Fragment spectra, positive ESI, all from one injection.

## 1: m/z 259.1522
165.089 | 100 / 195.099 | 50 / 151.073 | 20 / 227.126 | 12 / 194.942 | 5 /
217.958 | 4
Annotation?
Ion C9H19N6O3+, likely [M+H]+ of C9H18N6O3; structure open. Elutes at 0.7 min.
Annotated peaks: 165.089 C6H9N6+ (C3H10O3 lost); 195.099 C7H11N6O+ (C2H8O2 lost); 227.126 C8H15N6O2+ (CH4O lost)
Possible structures for C9H18N6O3 [M+H]+ (probability): COCNc1nc(NCOC)nc(NCOC)n1: 0.45; COCNc1nc(N)nc(N(COC)COC)n1: 0.24; none of these: 0.31

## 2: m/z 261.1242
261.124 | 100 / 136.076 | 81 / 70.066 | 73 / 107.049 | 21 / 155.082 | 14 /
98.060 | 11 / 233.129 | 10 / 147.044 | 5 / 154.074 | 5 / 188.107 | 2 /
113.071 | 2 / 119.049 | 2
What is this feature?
C14H16N2O3, seen as [M+H]+. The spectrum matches cyclo(tyrosyl-prolyl), O=C1C(Cc2ccc(O)cc2)N=C(O)C2CCCN12 (MSI level 2). Elutes at 0.9 min.
Annotated peaks: 70.066 C4H8N+ pyrrolinium (proline/pyrrolidine immonium); 98.060 C5H8NO+; 107.049 C7H7O+ hydroxybenzyl; 113.071 C5H9N2O+; 119.049 C8H7O+; 136.076 C8H10NO+ tyrosine immonium; 147.044 C9H7O2+; 155.082 C7H11N2O2+; 188.107 C12H14NO+ (C2H3NO2 lost); 233.129 C13H17N2O2+ (CO lost); 261.124 precursor

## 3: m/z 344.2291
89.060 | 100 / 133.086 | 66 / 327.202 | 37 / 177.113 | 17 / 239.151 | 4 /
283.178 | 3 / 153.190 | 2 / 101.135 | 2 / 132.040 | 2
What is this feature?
[M+NH4]+ of C14H30O8: heptaethylene glycol, OCCOCCOCCOCCOCCOCCOCCO. Elutes at 1.5 min.
Annotated peaks: 89.060 C4H9O2+; 133.086 C6H13O3+; 177.113 C8H17O4+; 327.202 C14H31O8+ (NH3 lost)
Possible structures for C14H30O8 [M+NH4]+ (probability): heptaethylene glycol, OCCOCCOCCOCCOCCOCCOCCO: 0.96; none of these: 0.04

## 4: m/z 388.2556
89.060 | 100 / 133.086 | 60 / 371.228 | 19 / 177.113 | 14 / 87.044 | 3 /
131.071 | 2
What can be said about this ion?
[M+NH4]+ of C16H34O9: Octaethylene glycol, OCCOCCOCCOCCOCCOCCOCCOCCO. Likely class: Organooxygen compounds. Elutes at 2.7 min.
Annotated peaks: 89.060 C4H9O2+; 133.086 C6H13O3+; 177.113 C8H17O4+; 371.228 C16H35O9+ (NH3 lost)
Possible structures for C16H34O9 [M+NH4]+ (probability): Octaethylene glycol, OCCOCCOCCOCCOCCOCCOCCOCCO: 0.90; none of these: 0.10

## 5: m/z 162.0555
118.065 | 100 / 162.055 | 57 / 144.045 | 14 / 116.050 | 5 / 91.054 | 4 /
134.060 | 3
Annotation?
[M+H]+, C9H7NO2, O=C(O)c1c[nH]c2ccccc12, Indole-3-carboxylic acid [level 2]. Elutes at 3.5 min.
Annotated peaks: 91.054 C7H7+ (C2HNO2 lost); 116.050 C8H6N+ (CH2O2 lost); 118.065 C8H8N+ (CO2 lost); 134.060 C8H8NO+ (CO lost); 144.045 C9H6NO+ (H2O lost); 162.055 precursor

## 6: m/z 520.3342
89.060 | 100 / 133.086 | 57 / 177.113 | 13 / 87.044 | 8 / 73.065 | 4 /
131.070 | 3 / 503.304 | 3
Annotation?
[M+NH4]+ of undecaethylene glycol (C22H46O12); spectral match. OCCOCCOCCOCCOCCOCCOCCOCCOCCOCCOCCO. Elutes at 3.9 min.
Annotated peaks: 73.065 C4H9O+; 87.044 C4H7O2+; 89.060 C4H9O2+; 131.070 C6H11O3+; 133.086 C6H13O3+; 177.113 C8H17O4+

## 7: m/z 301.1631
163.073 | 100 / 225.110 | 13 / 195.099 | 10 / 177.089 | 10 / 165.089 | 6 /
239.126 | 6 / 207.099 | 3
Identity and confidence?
Ion C11H21N6O4+, likely [M+H]+ of C11H20N6O4; structure open. Elutes at 4.0 min.
Annotated peaks: 163.073 C6H7N6+; 165.089 C6H9N6+; 195.099 C7H11N6O+; 225.110 C8H13N6O2+ (C3H8O2 lost); 239.126 C9H15N6O2+ (C2H6O2 lost)
Possible structures (probability): COCNc1nc(N(CO)COC)nc(N(CO)COC)n1 as [M+H-H2O]+: 0.18; COCNc1nc(NC(C)=O)nc(N(COC)COC)n1 as [M+H]+: 0.07; COCN(CO)c1nc(NCO)nc(N(COC)COC)n1 as [M+H-H2O]+: 0.06; COCNc1nc(N(C)COC)nc(N(C=O)COC)n1 as [M+H]+: 0.04; none of these: 0.65

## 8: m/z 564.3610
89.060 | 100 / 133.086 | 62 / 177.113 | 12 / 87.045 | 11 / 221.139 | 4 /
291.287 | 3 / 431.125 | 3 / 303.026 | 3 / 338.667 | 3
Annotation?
[M+NH4]+ of C24H50O13. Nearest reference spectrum dodecaethylene glycol, OCCOCCOCCOCCOCCOCCOCCOCCOCCOCCOCCOCCO; the fit is partial, so an isomer is as likely. Elutes at 4.1 min.
Annotated peaks: 87.045 C4H7O2+; 89.060 C4H9O2+; 133.086 C6H13O3+; 177.113 C8H17O4+; 221.139 C10H21O5+

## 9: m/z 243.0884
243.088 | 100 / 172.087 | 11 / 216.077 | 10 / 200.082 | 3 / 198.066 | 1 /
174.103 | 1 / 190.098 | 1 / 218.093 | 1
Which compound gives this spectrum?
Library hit: lumichrome; C12H10N4O2; [M+H]+; Cc1cc2nc3[nH]c(=O)[nH]c(=O)c3nc2cc1C. Elutes at 4.4 min.
Annotated peaks: 172.087 C10H10N3+ (C2HNO2 lost); 198.066 C11H8N3O+ (CH3NO lost); 200.082 C11H10N3O+ (HNCO lost); 216.077 C11H10N3O2+ (HCN lost); 243.088 precursor

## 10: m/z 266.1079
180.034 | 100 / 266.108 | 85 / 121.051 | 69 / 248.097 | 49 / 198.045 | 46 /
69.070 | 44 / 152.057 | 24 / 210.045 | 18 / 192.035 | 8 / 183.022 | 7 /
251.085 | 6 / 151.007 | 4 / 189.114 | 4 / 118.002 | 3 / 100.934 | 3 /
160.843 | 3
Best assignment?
Ion C11H16N5OS+, likely [M+H]+ of C11H15N5OS; structure open. Elutes at 4.7 min.
Annotated peaks: 69.070 C5H9+; 121.051 C5H5N4+; 152.057 C5H6N5O+; 180.034 C6H6N5S+ (C5H10O lost); 192.035 C7H6N5S+ (C4H10O lost); 198.045 C6H8N5OS+ (C5H8 lost); 210.045 C7H8N5OS+ (C4H8 lost); 248.097 C11H14N5S+ (H2O lost); 266.108 precursor
Possible structures for C11H15N5OS [M+H]+ (probability): CC(C)=CCNc1nc(S(C)=O)nc2nc[nH]c12 (in silico): 0.21; none of these: 0.79

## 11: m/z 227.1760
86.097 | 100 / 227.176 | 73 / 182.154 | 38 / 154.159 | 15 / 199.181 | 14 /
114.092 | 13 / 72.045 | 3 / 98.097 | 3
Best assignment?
The ion is C12H23N2O2+. Likely class: Carboxylic acids and derivatives. Elutes at 4.8 min.
Annotated peaks: 86.097 C5H12N+; 114.092 C6H12NO+; 154.159 C10H20N+ (C2H3NO2 lost); 182.154 C11H20NO+ (CH3NO lost); 199.181 C11H23N2O+ (CO lost); 227.176 precursor

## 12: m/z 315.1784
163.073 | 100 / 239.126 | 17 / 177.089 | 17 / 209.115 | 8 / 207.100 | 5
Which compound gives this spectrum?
The ion is C12H23N6O4+. This ion alone may not settle the call. Elutes at 4.8 min.
Annotated peaks: 163.073 C6H7N6+; 209.115 C8H13N6O+; 239.126 C9H15N6O2+ (C3H8O2 lost)

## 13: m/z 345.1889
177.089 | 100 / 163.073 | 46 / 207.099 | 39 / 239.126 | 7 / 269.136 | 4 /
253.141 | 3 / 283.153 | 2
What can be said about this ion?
The ion is C13H25N6O5+. This ion alone may not settle the call. Elutes at 4.9 min.
Annotated peaks: 163.073 C6H7N6+; 177.089 C7H9N6+; 239.126 C9H15N6O2+

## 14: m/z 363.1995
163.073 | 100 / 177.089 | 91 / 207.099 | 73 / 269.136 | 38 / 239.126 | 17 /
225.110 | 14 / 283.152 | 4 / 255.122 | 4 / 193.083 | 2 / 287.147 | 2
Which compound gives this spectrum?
Ion C13H27N6O6+, likely [M+H]+ of C13H26N6O6; structure open. Likely class: Organonitrogen compounds. Elutes at 4.9 min.
Annotated peaks: 163.073 C6H7N6+; 177.089 C7H9N6+; 269.136 C10H17N6O3+ (C3H10O3 lost)
Possible structures for C13H26N6O6 [M+H]+ (probability): COCN(CO)c1nc(N(CO)COC)nc(N(COC)COC)n1: 0.46; COCN(COC)c1nc(N(CO)CO)nc(N(COC)COC)n1: 0.23; none of these: 0.31

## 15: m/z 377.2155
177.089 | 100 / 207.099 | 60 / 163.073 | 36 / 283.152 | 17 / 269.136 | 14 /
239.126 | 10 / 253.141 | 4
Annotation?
[M+H]+ of C14H28N6O6; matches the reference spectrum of O(C)CN(COC)c1nc(N(CO)COC)nc(N(COC)COC)n1. Elutes at 5.0 min.
Annotated peaks: 163.073 C6H7N6+; 177.089 C7H9N6+; 207.099 C8H11N6O+; 283.152 C11H19N6O3+ (C3H10O3 lost)

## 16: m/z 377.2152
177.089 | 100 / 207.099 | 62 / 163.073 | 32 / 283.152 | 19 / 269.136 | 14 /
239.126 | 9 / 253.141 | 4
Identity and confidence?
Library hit: COCN(CO)c1nc(N(COC)COC)nc(N(COC)COC)n1; C14H28N6O6; [M+H]+. Elutes at 5.8 min.
Annotated peaks: 163.073 C6H7N6+; 177.089 C7H9N6+; 207.099 C8H11N6O+; 283.152 C11H19N6O3+ (C3H10O3 lost)

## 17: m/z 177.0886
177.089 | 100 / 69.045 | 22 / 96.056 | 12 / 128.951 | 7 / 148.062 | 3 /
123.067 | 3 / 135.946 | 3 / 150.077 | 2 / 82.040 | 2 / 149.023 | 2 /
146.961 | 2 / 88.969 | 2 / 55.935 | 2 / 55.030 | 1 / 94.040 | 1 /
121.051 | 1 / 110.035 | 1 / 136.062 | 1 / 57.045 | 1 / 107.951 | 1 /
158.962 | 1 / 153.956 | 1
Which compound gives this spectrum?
The ion is C7H9N6+. Possibly formed in the source. Elutes at 5.9 min.
Annotated peaks: 55.030 C2H3N2+; 57.045 C2H5N2+; 69.045 C3H5N2+; 82.040 C3H4N3+ (C4H5N3 lost); 94.040 C4H4N3+ (C3H5N3 lost); 96.056 C4H6N3+ (C3H3N3 lost); 121.051 C5H5N4+ (C2H4N2 lost); 123.067 C5H7N4+ (C2H2N2 lost); 136.062 C5H6N5+ (C2H3N lost); 148.062 C6H6N5+ (CH3N lost); 150.077 C6H8N5+ (HCN lost); 177.089 precursor

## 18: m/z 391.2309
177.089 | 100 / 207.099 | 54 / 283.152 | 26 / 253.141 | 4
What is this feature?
[M+H]+ of Hexa(methoxymethyl)melamine (C15H30N6O6); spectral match. COCN(COC)c1nc(N(COC)COC)nc(N(COC)COC)n1. Elutes at 5.9 min.
Annotated peaks: 177.089 C7H9N6+; 207.099 C8H11N6O+; 253.141 C9H21N2O6+

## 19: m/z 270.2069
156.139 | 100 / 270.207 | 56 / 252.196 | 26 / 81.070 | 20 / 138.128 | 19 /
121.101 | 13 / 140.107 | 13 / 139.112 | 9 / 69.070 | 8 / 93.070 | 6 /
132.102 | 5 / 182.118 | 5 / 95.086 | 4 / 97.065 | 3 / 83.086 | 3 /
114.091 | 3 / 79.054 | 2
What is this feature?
The ion is C15H28NO3+. Elutes at 5.9 min.
Annotated peaks: 69.070 C5H9+; 81.070 C6H9+; 93.070 C7H9+; 95.086 C7H11+; 121.101 C9H13+; 132.102 C6H14NO2+; 138.128 C9H16N+; 139.112 C9H15O+; 140.107 C8H14NO+; 156.139 C9H18NO+; 182.118 C10H16NO2+ (C5H12O lost); 252.196 C15H26NO2+ (H2O lost); 270.207 precursor

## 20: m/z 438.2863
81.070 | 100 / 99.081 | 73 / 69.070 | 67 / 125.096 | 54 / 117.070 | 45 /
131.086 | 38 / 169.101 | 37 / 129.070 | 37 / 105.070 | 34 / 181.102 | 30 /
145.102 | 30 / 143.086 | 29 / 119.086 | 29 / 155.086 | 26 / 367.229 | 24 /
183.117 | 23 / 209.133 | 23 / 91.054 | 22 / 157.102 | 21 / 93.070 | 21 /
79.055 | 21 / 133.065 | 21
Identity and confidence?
Ion C24H40NO6+, likely [M+NH4]+ of C24H36O6; structure open. Elutes at 6.3 min.
Annotated peaks: 69.070 C5H9+; 79.055 C6H7+; 81.070 C6H9+; 91.054 C7H7+; 93.070 C7H9+; 99.081 C6H11O+; 105.070 C8H9+; 117.070 C9H9+; 119.086 C9H11+; 125.096 C8H13O+; 129.070 C10H9+; 131.086 C10H11+; 133.065 C9H9O+; 143.086 C11H11+; 145.102 C11H13+; 155.086 C12H11+; 157.102 C12H13+; 169.101 C13H13+; 181.102 C14H13+; 183.117 C14H15+; 209.133 C16H17+

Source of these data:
Source given for the study: AH 48
Instrument: Q Exactive
Dataset: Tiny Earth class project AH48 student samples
Keywords: Tiny Earth, AH 48, student experiment
Accession: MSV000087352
